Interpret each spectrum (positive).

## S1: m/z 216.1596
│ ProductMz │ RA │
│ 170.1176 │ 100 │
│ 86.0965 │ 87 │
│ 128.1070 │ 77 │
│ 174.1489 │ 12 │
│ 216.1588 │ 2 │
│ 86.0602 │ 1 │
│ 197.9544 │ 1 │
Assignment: Best structure, with high confidence: Ethyl 3-(N-butylacetamido)propionate, CCCCN(CCC(=O)OCC)C(C)=O (C11H21NO3, [M+H]+). Likely class: Carboxylic acids and derivatives. Retention 6.9 min.
Candidates for C11H21NO3 [M+H]+, with the chance of each: Ethyl 3-(N-butylacetamido)propionate, CCCCN(CCC(=O)OCC)C(C)=O 96%; not listed 4%
Assigned peaks: 216.1588: C11H22NO3+ precursor; 174.1489: C9H20NO2+; 170.1176: C9H16NO2+; 128.1070: C7H14NO+ (piece *CN(CCCC)C(C)=O); 86.0965: C5H12N+

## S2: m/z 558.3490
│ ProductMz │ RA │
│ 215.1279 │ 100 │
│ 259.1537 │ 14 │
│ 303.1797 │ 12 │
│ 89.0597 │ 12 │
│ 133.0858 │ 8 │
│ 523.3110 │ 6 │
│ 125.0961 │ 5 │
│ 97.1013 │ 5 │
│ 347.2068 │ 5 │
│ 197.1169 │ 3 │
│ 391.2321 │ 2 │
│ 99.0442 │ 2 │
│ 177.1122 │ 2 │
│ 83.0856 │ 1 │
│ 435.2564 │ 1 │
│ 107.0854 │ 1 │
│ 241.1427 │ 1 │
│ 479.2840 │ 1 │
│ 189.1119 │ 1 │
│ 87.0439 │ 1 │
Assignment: C25H52NO12+; most likely C25H48O12 as [M+NH4]+. No structure assigned. Retention 6.7 min.
Candidates for C25H48O12 [M+NH4]+, with the chance of each: O=C(O)CCCCCCCC(=O)OCCOCCOCCOCCOCCOCCOCCOCCO (in silico) 13%; O=C(CCCCCCCC(=O)OCCOCCOCCOCCO)OCCOCCOCCOCCO (in silico) 9%; not listed 78%
Assigned peaks: 523.3110: C25H47O11+; 303.1797: C15H27O6+; 259.1537: C13H23O5+; 215.1279: C11H19O4+; 133.0858: C6H13O3+; 125.0961: C8H13O+; 97.1013: C7H13+; 89.0597: C4H9O2+

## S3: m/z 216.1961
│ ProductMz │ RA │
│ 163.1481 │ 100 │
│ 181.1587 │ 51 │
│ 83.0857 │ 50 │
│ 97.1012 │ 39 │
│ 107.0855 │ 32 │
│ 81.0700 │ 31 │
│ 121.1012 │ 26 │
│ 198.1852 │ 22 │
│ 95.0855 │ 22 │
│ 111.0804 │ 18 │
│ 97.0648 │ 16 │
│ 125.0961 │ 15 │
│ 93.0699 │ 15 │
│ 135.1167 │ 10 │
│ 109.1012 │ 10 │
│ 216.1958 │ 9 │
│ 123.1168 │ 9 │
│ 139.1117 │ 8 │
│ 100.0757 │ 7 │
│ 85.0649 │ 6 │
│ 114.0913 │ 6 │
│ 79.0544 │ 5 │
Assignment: Ion formula C12H26NO2+; adduct and structure open. Retention 6.7 min.
Assigned peaks: 216.1958: C12H26NO2+ precursor; 198.1852: C12H24NO+; 181.1587: C12H21O+; 163.1481: C12H19+; 139.1117: C9H15O+; 135.1167: C10H15+; 123.1168: C9H15+; 121.1012: C9H13+; 114.0913: C6H12NO+; 111.0804: C7H11O+; 109.1012: C8H13+; 107.0855: C8H11+; 100.0757: C5H10NO+; 97.1012: C7H13+; 97.0648: C6H9O+; 95.0855: C7H11+; 93.0699: C7H9+; 85.0649: C5H9O+; 83.0857: C6H11+; 81.0700: C6H9+; 79.0544: C6H7+

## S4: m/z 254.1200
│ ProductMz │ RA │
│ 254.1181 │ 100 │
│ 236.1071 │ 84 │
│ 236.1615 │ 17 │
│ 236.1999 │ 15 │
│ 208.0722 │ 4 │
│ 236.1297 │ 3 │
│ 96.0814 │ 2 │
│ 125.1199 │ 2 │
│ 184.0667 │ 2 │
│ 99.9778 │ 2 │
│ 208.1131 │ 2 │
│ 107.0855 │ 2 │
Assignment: No confident match or formula. Retention 7.2 min.

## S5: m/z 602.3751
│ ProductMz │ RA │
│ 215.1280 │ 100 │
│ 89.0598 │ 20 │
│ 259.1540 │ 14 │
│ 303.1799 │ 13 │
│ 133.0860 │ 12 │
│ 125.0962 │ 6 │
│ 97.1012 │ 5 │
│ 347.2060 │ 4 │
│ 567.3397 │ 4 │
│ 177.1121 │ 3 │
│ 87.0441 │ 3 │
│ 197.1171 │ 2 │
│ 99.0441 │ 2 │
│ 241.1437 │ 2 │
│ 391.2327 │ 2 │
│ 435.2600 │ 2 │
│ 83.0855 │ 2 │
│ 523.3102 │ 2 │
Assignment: C27H56NO13+; most likely C27H52O13 as [M+NH4]+. No structure assigned. Retention 6.7 min.
Candidates for C27H52O13 [M+NH4]+, with the chance of each: O=C(O)CCCCCCCC(=O)OCCOCCOCCOCCOCCOCCOCCOCCOCCO (in silico) 15%; O=C(CCCCCCCC(=O)OCCOCCOCCOCCOCCO)OCCOCCOCCOCCO (in silico) 7%; not listed 78%
Assigned peaks: 303.1799: C15H27O6+; 259.1540: C13H23O5+; 215.1280: C11H19O4+; 133.0860: C6H13O3+; 125.0962: C8H13O+; 97.1012: C7H13+; 89.0598: C4H9O2+

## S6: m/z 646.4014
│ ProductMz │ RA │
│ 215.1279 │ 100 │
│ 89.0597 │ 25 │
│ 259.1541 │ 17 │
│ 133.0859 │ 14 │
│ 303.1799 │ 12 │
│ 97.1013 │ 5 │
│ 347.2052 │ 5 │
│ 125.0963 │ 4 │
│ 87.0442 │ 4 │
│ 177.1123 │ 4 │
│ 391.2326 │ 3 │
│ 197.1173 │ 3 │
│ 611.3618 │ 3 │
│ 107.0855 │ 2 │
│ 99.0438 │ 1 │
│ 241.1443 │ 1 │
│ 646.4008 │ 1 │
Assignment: C29H60NO14+; most likely C29H56O14 as [M+NH4]+. No structure assigned. Retention 6.8 min.
Candidates for C29H56O14 [M+NH4]+, with the chance of each: O=C(O)CCCCCCCC(=O)OCCOCCOCCOCCOCCOCCOCCOCCOCCOCCO (in silico) 16%; not listed 84%
Assigned peaks: 646.4008: C29H60NO14+ precursor; 347.2052: C17H31O7+; 303.1799: C15H27O6+; 259.1541: C13H23O5+; 215.1279: C11H19O4+; 133.0859: C6H13O3+; 125.0963: C8H13O+; 97.1013: C7H13+; 89.0597: C4H9O2+; 87.0442: C4H7O2+

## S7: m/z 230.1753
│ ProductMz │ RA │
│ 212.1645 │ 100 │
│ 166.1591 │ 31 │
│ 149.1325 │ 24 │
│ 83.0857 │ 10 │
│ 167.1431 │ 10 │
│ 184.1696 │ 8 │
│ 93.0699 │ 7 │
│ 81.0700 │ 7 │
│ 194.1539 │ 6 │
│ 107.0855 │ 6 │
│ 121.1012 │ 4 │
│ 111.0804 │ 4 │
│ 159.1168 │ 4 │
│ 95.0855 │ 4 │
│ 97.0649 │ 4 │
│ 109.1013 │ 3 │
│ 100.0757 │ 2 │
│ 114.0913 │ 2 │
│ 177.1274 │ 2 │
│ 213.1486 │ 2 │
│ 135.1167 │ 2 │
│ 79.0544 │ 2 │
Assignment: C12H24NO3+; most likely C12H23NO3 as [M+H]+. No structure assigned. Likely class: Fatty Acyls. Retention 6.6 min.
Candidates for C12H23NO3 [M+H]+, with the chance of each: 12-amino-12-oxododecanoic acid, NC(=O)CCCCCCCCCCC(=O)O (in silico) 21%; not listed 79%
Assigned peaks: 212.1645: C12H22NO2+; 194.1539: C12H20NO+; 184.1696: C11H22NO+; 167.1431: C11H19O+; 166.1591: C11H20N+; 149.1325: C11H17+; 121.1012: C9H13+; 111.0804: C7H11O+; 107.0855: C8H11+; 93.0699: C7H9+; 83.0857: C6H11+; 81.0700: C6H9+

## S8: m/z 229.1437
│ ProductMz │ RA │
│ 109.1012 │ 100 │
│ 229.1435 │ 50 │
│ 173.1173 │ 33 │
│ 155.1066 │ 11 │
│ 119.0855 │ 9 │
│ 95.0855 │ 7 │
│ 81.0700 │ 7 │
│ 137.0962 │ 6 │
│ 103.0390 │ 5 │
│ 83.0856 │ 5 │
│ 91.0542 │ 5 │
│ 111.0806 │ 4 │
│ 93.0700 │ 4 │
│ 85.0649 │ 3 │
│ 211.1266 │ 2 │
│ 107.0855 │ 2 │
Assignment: C12H21O4+; most likely C12H20O4 as [M+H]+. No structure assigned. Retention 6.6 min.
Assigned peaks: 229.1435: C12H21O4+ precursor; 173.1173: C9H17O3+; 155.1066: C9H15O2+; 137.0962: C9H13O+; 119.0855: C9H11+; 111.0806: C7H11O+; 109.1012: C8H13+; 103.0390: C4H7O3+; 95.0855: C7H11+; 91.0542: C7H7+; 83.0856: C6H11+; 81.0700: C6H9+

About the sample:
Source given for the study: environmental samples
Acquired on: Q Exactive
Extract: solid-phase extraction (PPL)
Setting: coral reef, Moorea
Material: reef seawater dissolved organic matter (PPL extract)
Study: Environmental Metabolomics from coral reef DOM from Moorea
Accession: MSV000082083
